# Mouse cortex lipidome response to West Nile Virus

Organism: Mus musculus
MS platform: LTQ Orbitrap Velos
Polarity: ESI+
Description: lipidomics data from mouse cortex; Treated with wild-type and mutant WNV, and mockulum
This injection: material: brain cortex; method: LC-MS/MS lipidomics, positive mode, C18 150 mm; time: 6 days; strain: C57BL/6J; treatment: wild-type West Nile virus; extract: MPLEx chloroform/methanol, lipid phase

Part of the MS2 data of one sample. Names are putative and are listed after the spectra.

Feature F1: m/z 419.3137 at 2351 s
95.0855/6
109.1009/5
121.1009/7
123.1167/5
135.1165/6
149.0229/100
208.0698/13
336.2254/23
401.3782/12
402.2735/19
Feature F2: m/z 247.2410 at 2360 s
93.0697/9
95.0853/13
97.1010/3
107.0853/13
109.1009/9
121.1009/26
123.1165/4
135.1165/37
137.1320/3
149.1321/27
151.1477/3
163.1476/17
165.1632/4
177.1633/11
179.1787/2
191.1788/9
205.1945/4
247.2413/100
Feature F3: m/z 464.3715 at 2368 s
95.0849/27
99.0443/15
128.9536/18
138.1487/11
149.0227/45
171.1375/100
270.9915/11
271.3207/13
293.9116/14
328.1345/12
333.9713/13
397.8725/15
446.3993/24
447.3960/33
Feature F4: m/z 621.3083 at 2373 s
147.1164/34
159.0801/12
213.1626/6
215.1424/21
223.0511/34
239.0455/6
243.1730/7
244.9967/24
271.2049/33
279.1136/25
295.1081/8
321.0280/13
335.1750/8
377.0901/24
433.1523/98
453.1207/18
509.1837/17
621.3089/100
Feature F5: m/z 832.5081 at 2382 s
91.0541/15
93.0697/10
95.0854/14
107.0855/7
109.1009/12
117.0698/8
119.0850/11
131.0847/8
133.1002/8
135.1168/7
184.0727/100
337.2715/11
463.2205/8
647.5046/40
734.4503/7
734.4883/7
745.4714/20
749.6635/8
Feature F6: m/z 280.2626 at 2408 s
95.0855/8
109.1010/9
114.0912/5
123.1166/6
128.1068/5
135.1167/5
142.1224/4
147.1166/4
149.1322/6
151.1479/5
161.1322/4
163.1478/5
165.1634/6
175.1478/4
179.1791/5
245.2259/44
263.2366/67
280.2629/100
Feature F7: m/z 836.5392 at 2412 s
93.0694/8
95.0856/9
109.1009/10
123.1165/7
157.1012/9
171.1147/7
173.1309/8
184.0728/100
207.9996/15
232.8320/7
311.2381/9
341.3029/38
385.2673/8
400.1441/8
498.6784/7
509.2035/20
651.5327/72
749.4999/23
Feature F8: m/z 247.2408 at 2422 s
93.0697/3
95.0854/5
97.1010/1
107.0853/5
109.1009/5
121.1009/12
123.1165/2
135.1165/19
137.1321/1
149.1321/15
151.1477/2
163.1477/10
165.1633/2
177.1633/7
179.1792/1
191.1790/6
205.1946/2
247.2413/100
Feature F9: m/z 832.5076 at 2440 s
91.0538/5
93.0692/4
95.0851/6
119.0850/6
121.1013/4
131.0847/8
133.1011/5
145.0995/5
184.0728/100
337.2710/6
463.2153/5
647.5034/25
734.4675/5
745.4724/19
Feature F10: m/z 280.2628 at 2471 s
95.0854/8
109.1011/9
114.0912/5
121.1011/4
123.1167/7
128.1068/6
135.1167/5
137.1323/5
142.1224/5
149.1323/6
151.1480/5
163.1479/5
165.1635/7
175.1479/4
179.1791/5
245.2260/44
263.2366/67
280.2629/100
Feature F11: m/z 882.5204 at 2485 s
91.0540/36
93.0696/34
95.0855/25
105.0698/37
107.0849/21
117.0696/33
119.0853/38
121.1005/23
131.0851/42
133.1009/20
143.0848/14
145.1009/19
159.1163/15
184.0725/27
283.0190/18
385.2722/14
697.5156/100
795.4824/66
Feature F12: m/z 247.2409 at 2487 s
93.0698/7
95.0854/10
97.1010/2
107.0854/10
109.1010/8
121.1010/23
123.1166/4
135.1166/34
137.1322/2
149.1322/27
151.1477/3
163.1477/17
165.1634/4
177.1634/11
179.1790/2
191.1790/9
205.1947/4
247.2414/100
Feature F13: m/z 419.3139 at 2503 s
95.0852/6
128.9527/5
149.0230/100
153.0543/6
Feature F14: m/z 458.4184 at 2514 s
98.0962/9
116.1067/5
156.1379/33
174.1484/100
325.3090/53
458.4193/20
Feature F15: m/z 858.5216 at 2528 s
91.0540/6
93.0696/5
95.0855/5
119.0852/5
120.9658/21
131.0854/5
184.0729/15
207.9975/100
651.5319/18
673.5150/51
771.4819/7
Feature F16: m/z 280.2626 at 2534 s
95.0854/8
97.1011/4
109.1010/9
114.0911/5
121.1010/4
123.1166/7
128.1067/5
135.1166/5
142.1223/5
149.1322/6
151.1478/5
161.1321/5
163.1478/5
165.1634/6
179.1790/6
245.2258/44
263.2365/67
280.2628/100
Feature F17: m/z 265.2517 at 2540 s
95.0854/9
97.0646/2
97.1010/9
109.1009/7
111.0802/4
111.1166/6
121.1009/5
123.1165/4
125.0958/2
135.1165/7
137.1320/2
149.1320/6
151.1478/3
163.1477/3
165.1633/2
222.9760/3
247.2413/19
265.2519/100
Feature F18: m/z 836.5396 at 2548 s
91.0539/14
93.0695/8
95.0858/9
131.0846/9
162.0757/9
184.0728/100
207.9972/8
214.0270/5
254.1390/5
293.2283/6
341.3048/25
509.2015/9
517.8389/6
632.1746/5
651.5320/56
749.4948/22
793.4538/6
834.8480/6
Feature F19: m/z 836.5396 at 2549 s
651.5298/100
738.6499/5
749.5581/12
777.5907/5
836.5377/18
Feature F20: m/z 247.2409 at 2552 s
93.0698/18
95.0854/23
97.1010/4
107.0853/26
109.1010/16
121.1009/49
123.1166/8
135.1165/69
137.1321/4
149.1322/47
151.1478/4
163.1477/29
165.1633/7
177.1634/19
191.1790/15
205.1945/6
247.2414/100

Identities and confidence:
F1 (419.3137): Ion C26H43O4+, likely [M+H]+ of C26H42O4; structure open. Estimated probability 0.95.
Chance of each structure for C26H42O4 [M+H]+: Diisononyl phthalate, CC(C)CCCCCCOC(=O)c1ccccc1C(=O)OCCCCCCC(C)C: 0.30; Octyl decyl phthalate, CCCCCCCCCCOC(=O)c1ccccc1C(=O)OCCCCCCCC: 0.07; 2-(16-methylheptadecoxycarbonyl)benzoic acid, CC(C)CCCCCCCCCCCCCCCOC(=O)c1ccccc1C(=O)O: 0.06; 2-octadecoxycarbonylbenzoic acid, CCCCCCCCCCCCCCCCCCOC(=O)c1ccccc1C(=O)O: 0.05; Di(2-nonyl) phthalate, CCCCCCCC(C)OC(=O)c1ccccc1C(=O)OC(C)CCCCCCC: 0.04; not listed: 0.48
Assigned peaks: 149.0229 C8H5O3+; 135.1165 C10H15+; 123.1167 C9H15+; 121.1009 C9H13+; 109.1009 C8H13+; 95.0855 C7H11+
F2 (247.2410): Composition C18H31+; not identified further. Estimated probability 1.00.
Assigned peaks: 247.2413 precursor; 205.1945 C15H25+; 191.1788 C14H23+; 179.1787 C13H23+; 177.1633 C13H21+; 165.1632 C12H21+; 163.1476 C12H19+; 151.1477 C11H19+; 149.1321 C11H17+; 137.1320 C10H17+; 135.1165 C10H15+; 123.1165 C9H15+; 121.1009 C9H13+; 109.1009 C8H13+; 107.0853 C8H11+; 97.1010 C7H13+; 95.0853 C7H11+; 93.0697 C7H9+
F3 (464.3715): Composition C28H50NO4+; not identified further.
Assigned peaks: 171.1375 C10H19O2+; 149.0227 C8H5O3+; 99.0443 C5H7O2+; 95.0849 C7H11+
F4 (621.3083): Ion C33H51O7P2+, likely [M+H]+ of C33H50O7P2; structure open. Class: Benzene and substituted derivatives. Estimated probability 0.93.
Chance of each structure for C33H50O7P2 [M+H]+: CC(C)(C)c1ccc(OP2OCC3(CO2)COP(=O)(Oc2ccc(C(C)(C)C)cc2C(C)(C)C)OC3)c(C(C)(C)C)c1: 0.30; CC(C)(C)c1ccc(OP2(=O)OCC3(CO2)COP(=O)(c2ccc(C(C)(C)C)cc2C(C)(C)C)OC3)c(C(C)(C)C)c1 (in silico): 0.04; not listed: 0.66
Assigned peaks: 621.3089 precursor; 509.1837 C25H35O7P2+; 453.1207 C21H27O7P2+; 433.1523 C19H31O7P2+; 377.0901 C15H23O7P2+; 321.0280 C11H15O7P2+; 295.1081 C15H20O4P+; 279.1136 C15H20O3P+; 271.2049 C19H27O+; 244.9967 C5H11O7P2+; 243.1730 C17H23O+; 239.0455 C11H12O4P+; 223.0511 C11H12O3P+; 215.1424 C15H19O+; 213.1626 C16H21+; 159.0801 C11H11O+; 147.1164 C11H15+
F5 (832.5081): [M+H]+ of PS 40:8, C46H74NO10P (rule-based lipid annotation).
Assigned peaks: 734.4883 C45H69NO5P+; 647.5046 C43H67O4+; 337.2715 C21H37O3+; 135.1168 C10H15+; 133.1002 C10H13+; 131.0847 C10H11+; 119.0850 C9H11+; 117.0698 C9H9+; 109.1009 C8H13+; 107.0855 C8H11+; 95.0854 C7H11+; 93.0697 C7H9+; 91.0541 C7H7+
F6 (280.2626): Composition C18H34NO+; not identified further. Class: Fatty Acyls. Estimated probability 1.00.
Assigned peaks: 280.2629 precursor; 263.2366 C18H31O+; 245.2259 C18H29+; 179.1791 C13H23+; 165.1634 C12H21+; 163.1478 C12H19+; 151.1479 C11H19+; 149.1322 C11H17+; 147.1166 C11H15+; 142.1224 C8H16NO+; 135.1167 C10H15+; 128.1068 C7H14NO+; 123.1166 C9H15+; 114.0912 C6H12NO+; 109.1010 C8H13+; 95.0855 C7H11+
F7 (836.5392): phosphatidylserine; PS 40:6; C46H78NO10P; [M+H]+. Sum composition; the individual chains are not resolved.
Assigned peaks: 341.3029 C21H41O3+; 207.9996 C5H7NO6P+; 157.1012 C12H13+; 123.1165 C9H15+; 109.1009 C8H13+; 95.0856 C7H11+; 93.0694 C7H9+
F8 (247.2408): Composition C18H31+; not identified further. Estimated probability 1.00.
Assigned peaks: 247.2413 precursor; 205.1946 C15H25+; 191.1790 C14H23+; 179.1792 C13H23+; 177.1633 C13H21+; 165.1633 C12H21+; 163.1477 C12H19+; 151.1477 C11H19+; 149.1321 C11H17+; 137.1321 C10H17+; 135.1165 C10H15+; 123.1165 C9H15+; 121.1009 C9H13+; 109.1009 C8H13+; 107.0853 C8H11+; 97.1010 C7H13+; 95.0854 C7H11+; 93.0697 C7H9+
F9 (832.5076): Ion C46H75NO10P+, likely [M+H]+ of C46H74NO10P; structure open. Class: Glycerophospholipids.
Assigned peaks: 647.5034 C43H67O4+; 184.0728 C5H15NO4P+; 133.1011 C10H13+; 131.0847 C10H11+; 121.1013 C9H13+; 119.0850 C9H11+; 95.0851 C7H11+; 93.0692 C7H9+; 91.0538 C7H7+
F10 (280.2628): Composition C18H34NO+; not identified further.
Assigned peaks: 280.2629 precursor; 263.2366 C18H31O+; 245.2260 C18H29+; 179.1791 C13H23+; 165.1635 C12H21+; 163.1479 C12H19+; 151.1480 C11H19+; 149.1323 C11H17+; 142.1224 C8H16NO+; 137.1323 C10H17+; 135.1167 C10H15+; 128.1068 C7H14NO+; 123.1167 C9H15+; 121.1011 C9H13+; 114.0912 C6H12NO+; 109.1011 C8H13+; 95.0854 C7H11+
F11 (882.5204): Lipid: PS 44:11 (C50H76NO10P, [M+H]+).
Assigned peaks: 159.1163 C12H15+; 145.1009 C11H13+; 143.0848 C11H11+; 133.1009 C10H13+; 131.0851 C10H11+; 121.1005 C9H13+; 119.0853 C9H11+; 117.0696 C9H9+; 107.0849 C8H11+; 105.0698 C8H9+; 95.0855 C7H11+; 93.0696 C7H9+; 91.0540 C7H7+
F12 (247.2409): Composition C18H31+; not identified further.
Assigned peaks: 247.2414 precursor; 205.1947 C15H25+; 191.1790 C14H23+; 179.1790 C13H23+; 177.1634 C13H21+; 165.1634 C12H21+; 163.1477 C12H19+; 151.1477 C11H19+; 149.1322 C11H17+; 137.1322 C10H17+; 135.1166 C10H15+; 123.1166 C9H15+; 121.1010 C9H13+; 109.1010 C8H13+; 107.0854 C8H11+; 97.1010 C7H13+; 95.0854 C7H11+; 93.0698 C7H9+
F13 (419.3139): Composition C26H43O4+; not identified further. Class: Benzene and substituted derivatives.
Chance of each structure for C26H42O4 [M+H]+: Diisononyl phthalate, CC(C)CCCCCCOC(=O)c1ccccc1C(=O)OCCCCCCC(C)C: 0.09; Octyl decyl phthalate, CCCCCCCCCCOC(=O)c1ccccc1C(=O)OCCCCCCCC: 0.06; 1-O-dodecyl 2-O-(4-methylpentyl) benzene-1,2-dicarboxylate, CCCCCCCCCCCCOC(=O)c1ccccc1C(=O)OCCCC(C)C: 0.05; Dinonyl phthalate, CCCCCCCCCOC(=O)c1ccccc1C(=O)OCCCCCCCCC: 0.04; 2-O-butan-2-yl 1-O-tetradecyl benzene-1,2-dicarboxylate, CCCCCCCCCCCCCCOC(=O)c1ccccc1C(=O)OC(C)CC: 0.03; not listed: 0.73
Assigned peaks: 153.0543 C8H9O3+; 149.0230 C8H5O3+; 95.0852 C7H11+
F14 (458.4184): Ion C27H56NO4+, likely [M+H]+ of C27H55NO4; structure open. Class: Fatty Acyls.
Chance of each structure for C27H55NO4 [M+H]+: CCCCCCCCCCCCCCCCCC(=O)OC(C)CN(CC(C)O)CC(C)O (in silico): 0.10; not listed: 0.90
Assigned peaks: 458.4193 precursor; 325.3090 C21H41O2+; 174.1484 C9H20NO2+; 156.1379 C9H18NO+; 116.1067 C6H14NO+; 98.0962 C6H12N+
F15 (858.5216): Ion C46H78NNaO10P+, likely [M+Na]+ of C46H78NO10P; structure open. Class: Glycerophospholipids.
Assigned peaks: 207.9975 C3H8NNaO6P+; 131.0854 C10H11+; 119.0852 C9H11+; 95.0855 C7H11+; 93.0696 C7H9+; 91.0540 C7H7+
F16 (280.2626): Composition C18H34NO+; not identified further.
Assigned peaks: 280.2628 precursor; 263.2365 C18H31O+; 245.2258 C18H29+; 179.1790 C13H23+; 165.1634 C12H21+; 163.1478 C12H19+; 151.1478 C11H19+; 149.1322 C11H17+; 142.1223 C8H16NO+; 135.1166 C10H15+; 128.1067 C7H14NO+; 123.1166 C9H15+; 121.1010 C9H13+; 114.0911 C6H12NO+; 109.1010 C8H13+; 97.1011 C7H13+; 95.0854 C7H11+
F17 (265.2517): Composition C18H33O+; not identified further. Class: Fatty Acyls. Estimated probability 1.00.
Assigned peaks: 265.2519 precursor; 247.2413 C18H31+; 165.1633 C12H21+; 163.1477 C12H19+; 151.1478 C11H19+; 149.1320 C11H17+; 137.1320 C10H17+; 135.1165 C10H15+; 125.0958 C8H13O+; 123.1165 C9H15+; 121.1009 C9H13+; 111.1166 C8H15+; 111.0802 C7H11O+; 109.1009 C8H13+; 97.1010 C7H13+; 97.0646 C6H9O+; 95.0854 C7H11+
F18 (836.5396): [M+H]+ of PS 40:6, C46H78NO10P (rule-based lipid annotation). Only the total of carbons and double bonds is known.
Assigned peaks: 341.3048 C21H41O3+; 254.1390 C13H20NO4+; 162.0757 C6H12NO4+; 131.0846 C10H11+; 95.0858 C7H11+; 93.0695 C7H9+; 91.0539 C7H7+
F19 (836.5396): Fragments are those of a phosphatidylserine. Mass fits PS 40:6, C46H78NO10P, as [M+H]+. Sum composition; the individual chains are not resolved.
F20 (247.2409): Composition C18H31+; not identified further. Estimated probability 1.00.
Assigned peaks: 247.2414 precursor; 205.1945 C15H25+; 191.1790 C14H23+; 177.1634 C13H21+; 165.1633 C12H21+; 163.1477 C12H19+; 151.1478 C11H19+; 149.1322 C11H17+; 137.1321 C10H17+; 135.1165 C10H15+; 123.1166 C9H15+; 121.1009 C9H13+; 109.1010 C8H13+; 107.0853 C8H11+; 97.1010 C7H13+; 95.0854 C7H11+; 93.0698 C7H9+
